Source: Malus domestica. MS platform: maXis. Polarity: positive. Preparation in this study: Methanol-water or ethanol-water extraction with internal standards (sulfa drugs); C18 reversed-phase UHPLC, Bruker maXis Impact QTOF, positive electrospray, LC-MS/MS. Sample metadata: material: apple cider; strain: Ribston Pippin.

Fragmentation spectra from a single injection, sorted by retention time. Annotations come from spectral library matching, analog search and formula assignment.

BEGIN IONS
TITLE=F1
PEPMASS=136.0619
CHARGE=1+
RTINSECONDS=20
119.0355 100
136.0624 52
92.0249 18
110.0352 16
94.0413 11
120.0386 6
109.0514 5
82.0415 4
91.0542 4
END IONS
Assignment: C5H5N5, seen as [M+H]+. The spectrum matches Adenine, Nc1ncnc2[nH]cnc12 (MSI level 2).
Assigned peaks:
  136.0624: C5H6N5+ (precursor)
  119.0355: C5H3N4+ loss of NH3
  109.0514: C4H5N4+ loss of HCN
  92.0249: C4H2N3+ loss of CH4N2

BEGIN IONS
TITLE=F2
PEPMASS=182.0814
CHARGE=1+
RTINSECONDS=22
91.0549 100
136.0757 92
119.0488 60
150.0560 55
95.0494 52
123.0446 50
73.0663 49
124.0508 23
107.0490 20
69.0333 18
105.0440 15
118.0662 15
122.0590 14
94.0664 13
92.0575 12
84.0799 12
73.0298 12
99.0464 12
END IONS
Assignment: Composition C9H12NO3+; not identified further. (p = 1.00).
Candidates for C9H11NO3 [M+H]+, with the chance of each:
  Tyrosine, NC(Cc1ccc(O)cc1)C(=O)O 12%
  3-Hydroxyphenylalanine, NC(Cc1cccc(O)c1)C(=O)O 5%
  o-Tyrosine, NC(Cc1ccccc1O)C(=O)O 4%
  not listed 79%
Assigned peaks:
  150.0560: C8H8NO2+ loss of CH4O
  136.0757: C8H10NO+ loss of CH2O2
  123.0446: C7H7O2+ loss of C2H5NO
  119.0488: C8H7O+ loss of CH5NO2
  118.0662: C8H8N+ loss of CH2O2 + H2O
  107.0490: C7H7O+ loss of C2H5NO2
  95.0494: C6H7O+ loss of C3H5NO2
  91.0549: C7H7+ loss of C2H5NO3
  84.0799: C5H10N+ loss of C4H2O3
  69.0333: C4H5O+

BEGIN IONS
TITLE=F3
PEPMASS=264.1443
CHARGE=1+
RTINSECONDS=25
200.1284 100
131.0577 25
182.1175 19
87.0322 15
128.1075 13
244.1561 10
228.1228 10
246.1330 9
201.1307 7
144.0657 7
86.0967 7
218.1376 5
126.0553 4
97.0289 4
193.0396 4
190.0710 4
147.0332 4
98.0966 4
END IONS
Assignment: Likely formula C11H21NO6 ([M+H]+, ion C11H22NO6+). Class: Carboxylic acids and derivatives. (p = 0.97).
Candidates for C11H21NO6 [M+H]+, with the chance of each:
  CC(C)CC(NCC(=O)C(O)C(O)CO)C(=O)O 19%
  CC(C)CC(NCC1(O)OCC(O)C1O)C(=O)O (in silico) 16%
  not listed 65%
Assigned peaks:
  246.1330: C11H20NO5+ loss of H2O
  228.1228: C11H18NO4+ loss of 2 H2O
  200.1284: C10H18NO3+ loss of CH2O2 + H2O
  182.1175: C10H16NO2+ loss of CH6O4
  144.0657: C6H10NO3+
  128.1075: C7H14NO+
  126.0553: C6H8NO2+
  86.0967: C5H12N+

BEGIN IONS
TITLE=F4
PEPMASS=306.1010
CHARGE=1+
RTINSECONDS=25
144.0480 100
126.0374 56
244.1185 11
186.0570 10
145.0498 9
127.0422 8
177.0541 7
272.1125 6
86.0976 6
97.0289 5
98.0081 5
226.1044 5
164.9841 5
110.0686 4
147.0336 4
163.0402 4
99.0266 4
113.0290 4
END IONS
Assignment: Likely formula C12H19NO6S ([M+H]+, ion C12H20NO6S+). (p = 0.91).
Candidates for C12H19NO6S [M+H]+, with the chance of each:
  Cc1ncsc1CCOC1OC(CO)C(O)C(O)C1O (in silico) 20%
  not listed 80%
Assigned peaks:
  272.1125: C12H18NO6+ loss of H2S
  244.1185: C11H18NO5+ loss of CH2OS
  177.0541: C10H9O3+
  163.0402: C9H7O3+
  144.0480: C6H10NOS+
  126.0374: C6H8NS+
  97.0289: C5H5O2+

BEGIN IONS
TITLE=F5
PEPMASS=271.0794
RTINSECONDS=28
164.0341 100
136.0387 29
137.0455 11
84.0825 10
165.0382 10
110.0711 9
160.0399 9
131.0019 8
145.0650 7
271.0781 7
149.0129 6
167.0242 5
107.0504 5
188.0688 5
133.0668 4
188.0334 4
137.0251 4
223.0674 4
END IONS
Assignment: Unknown.

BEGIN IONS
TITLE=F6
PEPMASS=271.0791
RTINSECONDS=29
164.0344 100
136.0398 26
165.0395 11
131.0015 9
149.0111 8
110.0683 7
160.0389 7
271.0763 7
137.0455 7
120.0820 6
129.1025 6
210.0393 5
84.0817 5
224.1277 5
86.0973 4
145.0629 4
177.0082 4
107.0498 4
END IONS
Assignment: Not annotated.

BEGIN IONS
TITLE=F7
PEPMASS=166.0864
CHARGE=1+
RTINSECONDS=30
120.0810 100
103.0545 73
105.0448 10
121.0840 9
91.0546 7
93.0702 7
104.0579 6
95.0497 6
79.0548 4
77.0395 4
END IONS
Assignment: Putatively Phenylalanine (C9H11NO2, [M+H]+): NC(Cc1ccccc1)C(=O)O Isomers are not excluded.
Assigned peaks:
  120.0810: C8H10N+ phenylalanine immonium
  103.0545: C8H7+ loss of CH5NO2
  95.0497: C6H7O+ loss of C3H5NO
  93.0702: C7H9+ from *Cc1ccccc1
  91.0546: C7H7+ benzyl/tropylium
  79.0548: C6H7+ from *c1ccccc1

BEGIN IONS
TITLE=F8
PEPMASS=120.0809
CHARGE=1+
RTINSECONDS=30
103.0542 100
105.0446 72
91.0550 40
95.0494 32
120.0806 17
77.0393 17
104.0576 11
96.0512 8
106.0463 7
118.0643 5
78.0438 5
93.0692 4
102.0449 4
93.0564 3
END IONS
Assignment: Composition C8H10N+; not identified further. May be an in-source fragment. (p = 0.92).
Assigned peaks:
  120.0806: C8H10N+ (precursor)
  103.0542: C8H7+ loss of NH3
  93.0692: C7H9+ loss of HCN
  91.0550: C7H7+ loss of CH3N
  77.0393: C6H5+ loss of C2H5N

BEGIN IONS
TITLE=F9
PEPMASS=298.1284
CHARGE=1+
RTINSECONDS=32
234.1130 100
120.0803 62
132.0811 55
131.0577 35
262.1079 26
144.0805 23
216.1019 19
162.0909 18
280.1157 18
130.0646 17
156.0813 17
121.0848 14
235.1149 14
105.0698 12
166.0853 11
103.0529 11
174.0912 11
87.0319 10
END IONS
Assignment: Likely formula C14H19NO6 ([M+H]+, ion C14H20NO6+). (p = 0.98).
Candidates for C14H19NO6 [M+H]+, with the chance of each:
  O=C(O)C(Cc1ccccc1)NCC1(O)OCC(O)C1O 28%
  O=CC(NC(Cc1ccccc1)C(=O)O)C(O)C(O)CO (in silico) 5%
  O=C(O)C(Cc1ccccc1)N=CC(O)C(O)C(O)CO (in silico) 3%
  not listed 64%
Assigned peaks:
  262.1079: C14H16NO4+ loss of 2 H2O
  234.1130: C13H16NO3+ loss of CH2O2 + H2O
  216.1019: C13H14NO2+ loss of CH6O4
  174.0912: C11H12NO+
  162.0909: C10H12NO+
  156.0813: C11H10N+
  144.0805: C10H10N+
  132.0811: C9H10N+
  130.0646: C9H8N+
  120.0803: C8H10N+
  105.0698: C8H9+

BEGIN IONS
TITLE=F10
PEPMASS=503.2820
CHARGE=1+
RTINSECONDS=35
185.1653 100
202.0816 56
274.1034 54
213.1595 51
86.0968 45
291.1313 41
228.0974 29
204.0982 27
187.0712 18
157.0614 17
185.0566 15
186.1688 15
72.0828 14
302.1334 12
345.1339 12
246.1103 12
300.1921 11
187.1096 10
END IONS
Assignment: Likely formula C21H38N6O8 ([M+H]+, ion C21H39N6O8+). (p = 0.92).
Assigned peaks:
  302.1334: C10H18N6O5+•
  300.1921: C14H26N3O4+
  274.1034: C10H16N3O6+
  228.0974: C9H14N3O4+
  213.1595: C11H21N2O2+
  204.0982: C7H14N3O4+
  202.0816: C7H12N3O4+
  187.0712: C7H11N2O4+
  185.1653: C10H21N2O+
  157.0614: C6H9N2O3+
  86.0968: C5H12N+

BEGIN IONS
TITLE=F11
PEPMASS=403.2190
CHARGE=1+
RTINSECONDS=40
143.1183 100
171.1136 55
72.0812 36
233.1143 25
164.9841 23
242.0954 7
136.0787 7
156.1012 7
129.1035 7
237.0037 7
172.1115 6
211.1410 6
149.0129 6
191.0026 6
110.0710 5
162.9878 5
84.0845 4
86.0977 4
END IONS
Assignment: Likely formula C17H30N4O7 ([M+H]+, ion C17H31N4O7+). (p = 0.96).
Assigned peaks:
  233.1143: C9H17N2O5+
  211.1410: C6H19N4O4+
  172.1115: C12H14N+
  171.1136: C8H15N2O2+
  162.9878: C4H3O7+
  156.1012: C8H14NO2+
  143.1183: C7H15N2O+
  110.0710: C5H8N3+
  72.0812: C4H10N+

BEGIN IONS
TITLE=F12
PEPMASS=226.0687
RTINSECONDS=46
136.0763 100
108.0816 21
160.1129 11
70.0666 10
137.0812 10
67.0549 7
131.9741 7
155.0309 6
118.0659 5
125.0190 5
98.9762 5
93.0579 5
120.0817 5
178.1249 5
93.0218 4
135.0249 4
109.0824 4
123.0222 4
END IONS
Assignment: Unassigned.
